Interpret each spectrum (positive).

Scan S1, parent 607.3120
msms = [(106.0651, 10, "C7H8N+"), (124.0756, 3), (138.0912, 2), (148.0756, 46, "C9H10NO+"), (149.0826, 1), (164.0704, 3), (166.0862, 100, "C9H12NO2+"), (180.1018, 12, "C10H14NO2+"), (273.1593, 8, "C16H21N2O2+"), (291.1700, 37, "C16H23N2O3+"), (301.1544, 7, "C17H21N2O3+"), (303.1694, 5, "C17H23N2O3+"), (305.1486, 3), (357.1422, 2)]
ID: Ion formula C33H43N4O7+; adduct and structure open. Class: Tetrapyrroles and derivatives. Elutes at 5.8 min.

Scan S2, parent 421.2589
msms = [(67.0542, 23, "C5H7+"), (79.0541, 20, "C6H7+"), (81.0698, 40, "C6H9+"), (91.0542, 18, "C7H7+"), (93.0698, 43, "C7H9+"), (95.0854, 37, "C7H11+"), (105.0698, 27, "C8H9+"), (107.0853, 25, "C8H11+"), (119.0855, 23, "C9H11+"), (121.1010, 16, "C9H13+"), (131.0854, 16, "C10H11+"), (133.1012, 30, "C10H13+"), (145.1008, 17, "C11H13+"), (403.2469, 100, "C24H35O5+ loss of H2O")]
ID: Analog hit: FA 18:4;O | [M+H-H2O]+ | delta +146.0579 | +C6H10O4. 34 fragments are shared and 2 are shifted. That gives C24H37O6+. The formula is firmer than the structure. Elutes at 5.8 min.

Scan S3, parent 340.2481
msms = [(55.0544, 3), (57.0337, 3), (60.0809, 10, "C3H10N+"), (67.0542, 5, "C5H7+"), (69.0698, 3), (81.0698, 11, "C6H9+"), (85.0283, 100, "C4H5O2+"), (93.0697, 3), (95.0855, 11, "C7H11+"), (107.0856, 2), (161.1323, 4, "C12H17+ loss of C7H17NO4"), (179.1435, 3), (281.1746, 3), (340.2477, 60, "C19H34NO4+ precursor")]
ID: acylcarnitine; CAR 12:2; C19H33NO4; [M+H]+. Elutes at 5.8 min.

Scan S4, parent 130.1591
msms = [(56.0496, 2), (57.0701, 6, "C4H9+ loss of C4H11N"), (67.0542, 1), (74.0236, 11), (74.0964, 7, "C4H12N+ loss of C4H8"), (77.9986, 3), (84.0443, 8), (84.0808, 7), (85.0646, 2), (86.0962, 3, "C5H12N+ loss of C3H8"), (87.0039, 11), (88.1120, 53, "C5H14N+ loss of C3H6"), (113.9636, 3), (130.1590, 100, "C8H20N+ precursor")]
ID: Ion formula C8H20N+; adduct and structure open. Class: Organonitrogen compounds. Elutes at 5.8 min.

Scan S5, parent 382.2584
msms = [(60.0809, 27, "C3H10N+"), (67.0542, 13, "C5H7+"), (79.0542, 9, "C6H7+"), (81.0698, 15, "C6H9+"), (85.0283, 84, "C4H5O2+"), (91.0541, 11, "C7H7+"), (93.0699, 11, "C7H9+"), (95.0854, 13, "C7H11+"), (105.0698, 9, "C8H9+"), (119.0854, 11, "C9H11+"), (144.1018, 8, "C7H14NO2+"), (161.1322, 11, "C12H17+"), (232.1176, 54, "C10H18NO5+ loss of C11H18"), (382.2580, 100, "C21H36NO5+ precursor")]
ID: Fragments are those of a acylcarnitine. Mass fits CAR 14:3;O, C21H35NO5, as [M+H]+. Elutes at 5.8 min.

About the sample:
Organism or sample type: Mus musculus
MS platform: Q Exactive
Dataset: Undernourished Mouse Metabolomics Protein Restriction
